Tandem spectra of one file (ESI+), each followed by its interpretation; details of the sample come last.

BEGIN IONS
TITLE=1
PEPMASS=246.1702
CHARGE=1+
71.0495 9 C4H7O+
86.0966 35
93.0700 9 C7H9+
95.0492 55 C6H7O+
95.0856 10 C7H11+
99.0442 100 C5H7O2+
100.0475 6
107.0857 7 C8H11+
109.0650 37 C7H9O+
123.0806 6 C8H11O+
124.0873 23
133.1015 20 C10H13+
135.0808 62 C9H11O+
151.1119 24 C10H15O+ (loss of C2H9NO3)
153.0913 47 C9H13O2+ (loss of C3H11NO2)
169.1226 45 C10H17O2+ (loss of C2H7NO2)
175.1120 24 C12H15O+ (loss of H9NO3)
193.1229 48 C12H17O2+ (loss of 2 H2O + NH3)
194.1265 10
202.0870 12
211.1333 59 C12H19O3+ (loss of H2O + NH3)
212.1366 8
END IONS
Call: Ion formula C12H24NO4+; adduct and structure open. Confidence 1.00. tR 2.2 min.

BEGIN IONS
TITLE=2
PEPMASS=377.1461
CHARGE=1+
57.0340 10 C3H5O+
69.0339 15 C4H5O+
70.0655 5
71.0131 4 C3H3O2+
71.0494 5 C4H7O+
72.0810 4
81.0337 7 C5H5O+
84.0809 7
86.0966 16
99.0441 14 C5H7O2+
104.0529 6
116.0709 9
120.0808 5
171.0766 5
172.0869 9 C10H10N3+
181.0862 9
186.1240 6
243.0878 100 C12H11N4O2+
244.0917 11
283.0599 5
359.1350 5 C17H19N4O5+ (loss of H2O)
377.1457 78 C17H21N4O6+ (precursor)
END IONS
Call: Level 3: C17H20N4O6 | [M+H]+ | Riboflavin or isomer | n1c2c(=O)[nH]c(=O)nc-2n(CC(O)C(O)C(O)CO)c2cc(C)c(C)cc12. tR 2.4 min.

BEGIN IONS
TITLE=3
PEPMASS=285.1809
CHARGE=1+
70.0655 5 C4H8N+
84.0809 2 C5H10N+
86.0966 6 C5H12N+
91.8875 1
114.0915 2 C6H12NO+
116.0708 27 C5H10NO2+
130.0864 1
134.0968 3 C9H12N+
143.1182 9 C7H15N2O+
171.1126 1
177.1385 2 C11H17N2+
197.1294 1 C10H17N2O2+ (loss of C4H8O2)
203.1545 1 C13H19N2+ (loss of CH6O4)
219.1491 4 C13H19N2O+ (loss of CH6O3)
221.1648 1
237.1601 5 C13H21N2O2+ (loss of CH4O2)
249.1600 14 C14H21N2O2+ (loss of 2 H2O)
250.1631 2
253.0861 2
267.1706 9 C14H23N2O3+ (loss of H2O)
268.1739 2
285.1810 100 C14H25N2O4+ (precursor)
END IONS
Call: Tentative composition C14H25N2O4+. Confidence 0.82. tR 2.1 min.

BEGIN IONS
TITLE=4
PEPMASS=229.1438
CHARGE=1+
70.0655 7
71.0495 13 C4H7O+
72.0812 7
86.0966 15
93.0700 9 C7H9+
95.0492 70 C6H7O+
95.0857 9 C7H11+
99.0442 100 C5H7O2+
100.0475 6
105.0700 7 C8H9+
107.0858 6 C8H11+
109.0650 31 C7H9O+
123.0808 5 C8H11O+
133.1016 19 C10H13+ (loss of C2H8O4)
135.0807 45 C9H11O+ (loss of C3H10O3)
136.0842 6
151.1120 16 C10H15O+ (loss of C2H6O3)
153.0914 24 C9H13O2+ (loss of C3H8O2)
169.1226 28 C10H17O2+ (loss of C2H4O2)
175.1124 11 C12H15O+ (loss of 3 H2O)
193.1230 11 C12H17O2+ (loss of 2 H2O)
211.1335 8 C12H19O3+ (loss of H2O)
END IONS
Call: Formula C12H20O4 ([M+H]+), rings plus double bonds: 3. No structure assigned. tR 2.2 min.

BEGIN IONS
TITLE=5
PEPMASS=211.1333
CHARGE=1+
71.0495 12 C4H7O+
93.0700 7 C7H9+
95.0492 71 C6H7O+
95.0856 4
96.0525 5
99.0442 100 C5H7O2+
100.0475 5
107.0857 4 C8H11+
109.0650 22 C7H9O+
109.1014 3
111.0807 3
133.1015 6 C10H13+ (loss of C2H6O3)
135.0808 15 C9H11O+ (loss of C3H8O2)
149.0600 3
151.1120 12 C10H15O+ (loss of C2H4O2)
153.0912 28 C9H13O2+ (loss of C3H6O)
154.0945 3
169.1225 26 C10H17O2+ (loss of C2H2O)
170.1259 4
175.1121 3
193.1231 3
211.1337 5 C12H19O3+ (precursor)
END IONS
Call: Ion formula C12H19O3+; adduct and structure open. Confidence 1.00. tR 2.3 min.

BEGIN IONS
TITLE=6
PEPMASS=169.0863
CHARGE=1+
57.0340 9 C3H5O+
71.0495 16 C4H7O+ (loss of C5H6O2)
79.0545 17 C6H7+ (loss of C3H6O3)
81.0701 56 C6H9+ (loss of C3H4O3)
88.9527 9
93.0699 16 C7H9+ (loss of C2H4O3)
95.0856 19 C7H11+ (loss of C2H2O3)
99.0442 54 C5H7O2+ (loss of C4H6O)
100.1122 10
107.0857 29 C8H11+ (loss of CH2O3)
109.0650 100 C7H9O+ (loss of C2H4O2)
111.0443 54 C6H7O2+ (loss of C3H6O)
111.0807 27 C7H11O+ (loss of C2H2O2)
112.0872 10
123.0807 61 C8H11O+ (loss of CH2O2)
125.0965 17 C8H13O+ (loss of CO2)
127.0757 15 C7H11O2+ (loss of C2H2O)
128.0194 17
141.0551 13 C7H9O3+ (loss of C2H4)
146.0301 17
151.0755 15 C9H11O2+ (loss of H2O)
169.0863 23 C9H13O3+ (precursor)
END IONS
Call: Likely formula C9H12O3 ([M+H]+, ion C9H13O3+). Confidence 0.73. tR 2.3 min.
Candidates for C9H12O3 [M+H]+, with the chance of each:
3-methyl-2-(3-oxobutyl)-2H-furan-5-one, CC(=O)CCC1OC(=O)C=C1C 6%
2-(3-oxobutyl)cyclopentane-1,3-dione, CC(=O)CCC1C(=O)CCC1=O 4%
Epoxyoxophorone, CC1(C)CC(=O)C2OC2(C)C1=O 3%
not listed 87%

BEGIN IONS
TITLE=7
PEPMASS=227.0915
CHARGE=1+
71.0494 23 C4H7O+
93.0700 21 C7H9+
95.0492 63 C6H7O+
95.0856 16 C7H11+
99.0442 100 C5H7O2+
107.0857 19 C8H11+
109.0650 54 C7H9O+
109.1015 17 C8H13+
123.0807 51 C8H11O+
133.1016 26
135.0808 54 C9H11O+ (loss of C2H4O4)
151.1120 33
153.0914 24 C9H13O2+ (loss of C2H2O3)
166.0629 21 C9H10O3+•
167.0706 97 C9H11O3+ (loss of C2H4O2)
169.1225 31
178.0629 58 C10H10O3+•
181.0860 20 C10H13O3+ (loss of CH2O2)
195.0661 19 C10H11O4+ (loss of CH4O)
209.0813 50 C11H13O4+ (loss of H2O)
209.1542 16
227.0908 26 C11H15O5+ (precursor)
END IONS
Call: Level 4: C11H15O5+. tR 2.2 min.

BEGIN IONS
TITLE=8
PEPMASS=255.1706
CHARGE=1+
70.0655 1 C4H8N+
84.0809 16 C5H10N+
86.0966 6 C5H12N+
89.0598 2
99.0443 1 C5H7O2+
109.0655 1 C7H9O+
130.0866 9 C6H12NO2+
150.0916 2 C9H12NO+
167.0704 1 C9H11O3+ (loss of C4H12N2)
167.0855 1
191.1544 3 C12H19N2+ (loss of CH2O2 + H2O)
192.1022 14 C11H14NO2+ (loss of C2H9NO)
193.1058 2
213.1240 2 C10H17N2O3+ (loss of C3H6)
219.1494 17 C13H19N2O+ (loss of 2 H2O)
220.1527 3
237.1599 18 C13H21N2O2+ (loss of H2O)
238.1631 3
238.1807 2
239.1487 1
249.0986 2
255.1705 100 C13H23N2O3+ (precursor)
END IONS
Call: Tentative composition C13H23N2O3+. Confidence 0.83. tR 2.2 min.
Candidates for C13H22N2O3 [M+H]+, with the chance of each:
CCC=CC=CC(=O)NC(CCCCN)C(=O)O (in silico) 12%
not listed 88%

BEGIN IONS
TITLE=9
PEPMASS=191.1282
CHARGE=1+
57.0340 3
59.0496 40 C3H7O+
81.0701 13 C6H9+
95.0856 15 C7H11+ (loss of C2H8O4)
97.0649 83 C6H9O+ (loss of C3H10O3)
98.0683 7
105.0702 4 C8H9+ (loss of CH10O4)
107.0856 3
116.9665 2
117.0913 2
123.0807 21 C8H11O+ (loss of CH8O3)
128.0196 6
133.0652 4
133.1015 5
135.0807 12
139.9824 3
141.0914 100 C8H13O2+ (loss of CH6O2)
142.0948 9
146.0604 3
157.1222 5
167.9772 7
173.1176 3
END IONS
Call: Likely formula C9H18O4 ([M+H]+, ion C9H19O4+). Confidence 0.95. tR 2.2 min.
Candidates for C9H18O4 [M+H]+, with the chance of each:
2-(methoxymethyl)-4,6-dimethyloxane-3,5-diol, COCC1OC(C)C(O)C(C)C1O 4%
methyl (6S)-6,8-dihydroxyoctanoate, COC(=O)CCCCC(O)CCO 4%
2-(methoxymethyl)-5,6-dimethyloxane-3,4-diol, COCC1OC(C)C(C)C(O)C1O 4%
not listed 88%

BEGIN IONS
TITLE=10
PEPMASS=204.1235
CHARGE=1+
60.0449 2
79.0545 4 C6H7+
81.0701 11 C6H9+
95.0856 18 C7H11+
105.0701 10 C8H9+ (loss of CH9NO4)
109.0650 8 C7H9O+ (loss of C2H9NO3)
123.0807 100 C8H11O+ (loss of CH7NO3)
124.0840 8
125.0600 3
133.0652 3
141.0914 19 C8H13O2+ (loss of CH5NO2)
142.0948 2
143.1071 8 C8H15O2+ (loss of CH3NO2)
151.0756 80 C9H11O2+ (loss of 2 H2O + NH3)
152.0790 10
156.1385 2
169.0861 61 C9H13O3+ (loss of H2O + NH3)
170.0895 7
171.1019 7
187.0969 63 C9H15O4+ (loss of NH3)
188.1002 6
END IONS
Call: Ion formula C9H18NO4+; adduct and structure open. Confidence 1.00. tR 2.2 min.

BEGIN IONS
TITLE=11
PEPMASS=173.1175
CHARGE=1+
57.0704 6 C4H9+
67.0547 4 C5H7+
72.0812 4
81.0701 17 C6H9+ (loss of C3H8O3)
85.0287 3
85.0649 5 C5H9O+ (loss of C4H8O2)
90.0551 13
95.0856 26 C7H11+ (loss of C2H6O3)
97.0649 100 C6H9O+ (loss of C3H8O2)
98.0684 7
99.0807 3
100.1122 8
113.0601 3
122.0196 5
123.0807 22 C8H11O+ (loss of CH6O2)
128.1438 7
130.1233 3
132.0044 3
141.0915 84 C8H13O2+ (loss of CH4O)
142.0947 8
149.9617 5
150.0145 8
END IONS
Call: Ion formula C9H17O3+; adduct and structure open. Confidence 1.00. tR 2.2 min.

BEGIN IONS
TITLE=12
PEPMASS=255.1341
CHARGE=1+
70.0655 7 C4H8N+
84.0809 100 C5H10N+
85.0843 5
86.0966 15 C5H12N+
89.0597 8 C4H9O2+
99.0441 7 C5H7O2+
112.0869 4
126.0553 5 C6H8NO2+
130.0866 51 C6H12NO2+
150.0916 9 C9H12NO+
167.0704 5 C9H11O3+ (loss of C3H8N2O)
192.1022 95 C11H14NO2+ (loss of CH5NO2)
193.1060 18
209.1282 5 C11H17N2O2+ (loss of CH2O2)
213.1239 9 C10H17N2O3+ (loss of C2H2O)
219.1493 18
221.1030 6
237.1115 4
237.1240 5 C12H17N2O3+ (loss of H2O)
237.1597 16
238.1804 10
255.1343 27 C12H19N2O4+ (precursor)
END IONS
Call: Likely formula C12H18N2O4 ([M+H]+, ion C12H19N2O4+). Class: Carboxylic acids and derivatives. Confidence 0.93. tR 2.2 min.
Candidates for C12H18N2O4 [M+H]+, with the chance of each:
Pyridosine, Cc1cc(=O)c(O)cn1CCCCC(N)C(=O)O 27%
6-(2-acetyl-3-hydroxypyrrol-1-yl)-2-aminohexanoic acid, CC(=O)c1c(O)ccn1CCCCC(N)C(=O)O 3%
not listed 70%

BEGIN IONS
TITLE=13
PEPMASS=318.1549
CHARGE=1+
68.0498 15 C4H6N+
70.0655 14 C4H8N+
72.0812 13 C4H10N+
84.0446 48 C4H6NO+
86.0965 17 C5H12N+
99.0805 11 C6H11O+
112.0394 13 C5H6NO2+
114.0552 53 C5H8NO2+
116.0708 24 C5H10NO2+
120.0812 17 C8H10N+
140.0346 13 C6H6NO3+
156.0659 46 C7H10NO3+
158.0450 100 C6H8NO4+
158.1178 14 C8H16NO2+
174.0765 14 C7H12NO4+
176.1074 14 C11H14NO+
186.0401 84 C7H8NO5+
204.0507 99 C7H10NO6+
265.1437 12
267.1589 11
272.1487 34
318.1535 13 C14H24NO7+ (precursor)
END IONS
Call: Likely formula C14H23NO7 ([M+H]+, ion C14H24NO7+). Class: Carboxylic acids and derivatives. Confidence 0.95. tR 2.4 min.

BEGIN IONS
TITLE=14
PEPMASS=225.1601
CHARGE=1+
73.0287 5 C3H5O2+
85.0650 2
93.0700 2
95.0493 2
95.0856 7 C7H11+
99.0441 3 C5H7O2+
107.0856 2 C8H11+
109.0650 2
119.0858 4 C9H11+
121.1014 3 C9H13+
123.0443 2
123.0807 6 C8H11O+
140.0471 5
149.0964 4 C10H13O+ (loss of C2H8N2O)
155.0705 14
161.1327 2
179.1545 4 C11H19N2+ (loss of CH2O2)
181.0498 13
207.1495 58 C12H19N2O+ (loss of H2O)
208.1531 7
209.0811 4
225.1599 100 C12H21N2O2+ (precursor)
END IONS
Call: Likely formula C12H20N2O2 ([M+H]+, ion C12H21N2O2+). Confidence 0.97. tR 2.4 min.

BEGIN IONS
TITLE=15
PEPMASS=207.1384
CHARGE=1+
71.0495 14 C4H7O+
84.9599 25
85.0285 69 C4H5O2+
93.0700 12 C7H9+
105.0699 18 C8H9+
107.0856 24 C8H11+
109.1014 16 C8H13+ (loss of C5H6O2)
119.0857 20 C9H11+ (loss of C4H8O2)
121.0651 19 C8H9O+ (loss of C5H10O)
121.1014 21 C9H13+ (loss of C4H6O2)
123.0807 26 C8H11O+ (loss of C5H8O)
123.1171 75 C9H15+ (loss of C4H4O2)
131.0859 23 C10H11+ (loss of C3H8O2)
133.1016 15 C10H13+ (loss of C3H6O2)
143.9972 12
145.1013 18 C11H13+ (loss of C2H6O2)
147.1171 22 C11H15+ (loss of C2H4O2)
149.0964 100 C10H13O+ (loss of C3H6O)
150.0995 16
151.1120 14 C10H15O+ (loss of C3H4O)
189.1277 13 C13H17O+ (loss of H2O)
207.1383 67 C13H19O2+ (precursor)
END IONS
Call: Ion formula C13H19O2+; adduct and structure open. Confidence 1.00. tR 2.3 min.

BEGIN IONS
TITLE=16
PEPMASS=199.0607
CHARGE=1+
71.0494 5
73.0651 4
93.0700 5
95.0492 23 C6H7O+
95.0857 4
97.0649 8
99.0806 5
106.9922 5
123.0443 17 C7H7O2+ (loss of C2H4O3)
125.0029 6
128.9511 15
131.9746 5
135.9458 5
140.0472 100 C7H8O3+•
141.0506 10
146.9617 6
155.0705 27 C8H11O3+ (loss of CO2)
158.0030 6
158.9614 6
181.0496 5 C9H9O4+ (loss of H2O)
181.0862 10
199.0613 4 C9H11O5+ (precursor)
END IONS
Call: [M+H]+ of C9H10O5. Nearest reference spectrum Syringic acid, COc1cc(C(=O)O)cc(OC)c1O; the fit is partial, so an isomer is as likely. tR 2.3 min.

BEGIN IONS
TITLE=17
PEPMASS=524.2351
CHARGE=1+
73.0287 2
85.0285 5 C4H5O2+
97.0286 4
115.0392 3
153.0548 8 C8H9O3+
163.0753 6 C10H11O2+
167.0705 9 C9H11O3+
170.0578 5
185.0813 100 C9H13O4+
186.0846 10
195.1024 7 C11H15O3+
197.0815 2
209.0807 2
213.1125 30 C11H17O4+
214.1158 4
263.0912 4
281.1021 4
END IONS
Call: Likely formula C22H34O13 ([M+NH4]+, ion C22H38NO13+). Confidence 0.98. tR 2.1 min.

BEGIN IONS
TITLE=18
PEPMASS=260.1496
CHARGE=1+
70.0655 11 C4H8N+
71.0859 3
81.0701 5 C6H9+
99.0805 4
100.0394 43 C4H6NO2+
101.0429 3
116.0708 8 C5H10NO2+
118.0501 16 C4H8NO3+
123.0807 3
146.0451 100 C5H8NO4+
147.0484 7
163.1118 3
167.1069 4 C10H15O2+ (loss of C2H7NO3)
179.1069 4
191.1073 3
197.1178 5 C11H17O3+ (loss of CH5NO2)
209.1175 8
214.1441 14 C11H20NO3+ (loss of CH2O2)
215.1475 3
227.1280 4
245.1383 7
260.1494 5 C12H22NO5+ (precursor)
END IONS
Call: Likely formula C12H21NO5 ([M+H]+, ion C12H22NO5+). Confidence 0.97. tR 2.3 min.

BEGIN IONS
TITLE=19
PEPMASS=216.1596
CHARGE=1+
69.0703 10 C5H9+
71.0495 9 C4H7O+
72.0811 31 C4H10N+
86.0602 39 C4H8NO+
87.0442 31 C4H7O2+
95.0492 11 C6H7O+
95.0856 13 C7H11+
97.0650 7 C6H9O+
98.0601 9 C5H8NO+
99.0442 23 C5H7O2+
111.0807 8 C7H11O+
130.1229 13 C7H16NO+ (loss of C4H6O2)
135.0808 8 C9H11O+ (loss of C2H11NO2)
143.0706 14 C7H11O3+ (loss of C4H11N)
153.0913 8 C9H13O2+ (loss of C2H9NO)
163.0756 7
181.0862 57
183.1021 14
198.1494 100 C11H20NO2+ (loss of H2O)
199.0973 15
199.1529 12
216.1597 38 C11H22NO3+ (precursor)
END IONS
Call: Likely formula C11H21NO3 ([M+H]+, ion C11H22NO3+). Confidence 0.93. tR 2.2 min.

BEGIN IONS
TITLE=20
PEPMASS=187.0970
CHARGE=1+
67.0546 2
79.0545 16 C6H7+
81.0701 28 C6H9+
93.0700 3
95.0856 40 C7H11+ (loss of C2H4O4)
96.0890 3
101.0235 2
105.0701 12 C8H9+ (loss of CH6O4)
107.0858 4 C8H11+ (loss of CH4O4)
109.0650 2
111.0807 3
123.0807 100 C8H11O+ (loss of CH2O2 + H2O)
124.0841 9
125.0964 4
135.0807 3
141.0915 15 C8H13O2+ (loss of CH2O2)
151.0757 20 C9H11O2+ (loss of 2 H2O)
152.0791 2
153.0913 6
169.0862 6 C9H13O3+ (loss of H2O)
171.1017 2
187.0969 7 C9H15O4+ (precursor)
END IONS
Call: Ion formula C9H15O4+; adduct and structure open. Confidence 1.00. tR 2.4 min.

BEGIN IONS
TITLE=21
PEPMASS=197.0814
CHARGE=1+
55.0184 2
73.0287 30 C3H5O2+
85.0286 2
95.0493 2
109.0650 3
110.0364 2
125.0600 33 C7H9O2+ (loss of C3H4O2)
126.0634 3
137.0601 5 C8H9O2+ (loss of C2H4O2)
151.0392 100 C8H7O3+ (loss of C2H6O)
151.0756 4
152.0426 10
165.0547 2
179.0706 35 C10H11O3+ (loss of H2O)
180.0739 4
197.0814 14 C10H13O4+ (precursor)
END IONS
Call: Ion formula C10H13O4+; adduct and structure open. Class: Organooxygen compounds. Confidence 1.00. tR 2.2 min.

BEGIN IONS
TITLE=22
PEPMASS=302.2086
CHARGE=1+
70.0655 5 C4H8N+
72.0811 42 C4H10N+
73.0846 2
74.0968 2
84.0810 2
86.0966 13 C5H12N+
120.0812 2
132.1022 5 C6H14NO2+
137.0601 100 C8H9O2+
138.0635 5
143.1182 65 C7H15N2O+
144.1024 3
144.1214 7
171.1130 14 C8H15N2O2+
285.1242 3
END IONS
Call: Likely formula C14H27N3O4 ([M+H]+, ion C14H28N3O4+). Confidence 0.93. tR 2.1 min.
Candidates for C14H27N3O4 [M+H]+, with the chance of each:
Ala-Val-Leu, CC(C)CC(NC(=O)C(NC(=O)C(C)N)C(C)C)C(=O)O 19%
Ala-Val-Ile, CCC(C)C(NC(=O)C(NC(=O)C(C)N)C(C)C)C(=O)O 9%
not listed 72%

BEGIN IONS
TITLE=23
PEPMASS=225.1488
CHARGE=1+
93.0700 18 C7H9+
95.0491 19 C6H7O+
95.0856 20 C7H11+
97.1013 21 C7H13+
99.0441 55 C5H7O2+
105.0700 24 C8H9+
107.0857 41 C8H11+
109.0650 24 C7H9O+
119.0858 48 C9H11+
121.1014 57 C9H13+
123.0807 100 C8H11O+
125.0965 19 C8H13O+
137.0965 21 C9H13O+ (loss of C4H8O2)
141.0913 18 C8H13O2+ (loss of C5H8O)
143.1070 36 C8H15O2+ (loss of C5H6O)
149.0963 73 C10H13O+ (loss of C3H8O2)
161.1326 51 C12H17+ (loss of CH2O2 + H2O)
165.1277 28 C11H17O+ (loss of C2H4O2)
179.1435 20 C12H19O+ (loss of CH2O2)
189.1278 21 C13H17O+ (loss of 2 H2O)
207.1383 54 C13H19O2+ (loss of H2O)
225.1488 19 C13H21O3+ (precursor)
END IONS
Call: Ion formula C13H21O3+; adduct and structure open. Confidence 1.00. tR 2.5 min.

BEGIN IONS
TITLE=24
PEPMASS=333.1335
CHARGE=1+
86.0965 4
129.1026 3
137.0601 92 C8H9O2+
138.0634 8
167.0705 100 C9H11O3+
168.0738 10
173.1287 5
283.0963 2
END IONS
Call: Ion formula C18H21O6+; adduct and structure open. Confidence 1.00. tR 2.1 min.

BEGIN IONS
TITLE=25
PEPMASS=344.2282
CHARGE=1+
72.0811 3
86.0966 2
87.0442 3
89.0598 100 C4H9O2+ from *CCOCCO
90.0631 4
107.0493 6 C7H7O+
133.0863 63 C6H13O3+ from *CCOCCOCCO
134.0896 4
177.1125 12 C8H17O4+ from *CCOCCOCCOCCO
187.1081 4
239.1491 3
283.1757 2
327.2016 27 C14H31O8+ (loss of NH3)
328.2050 4
END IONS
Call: Best structure, with high confidence: heptaethylene glycol, OCCOCCOCCOCCOCCOCCOCCO (C14H30O8, [M+NH4]+). Confidence 0.96. tR 2.2 min.
Candidates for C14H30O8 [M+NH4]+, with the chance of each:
heptaethylene glycol, OCCOCCOCCOCCOCCOCCOCCO 96%
not listed 4%
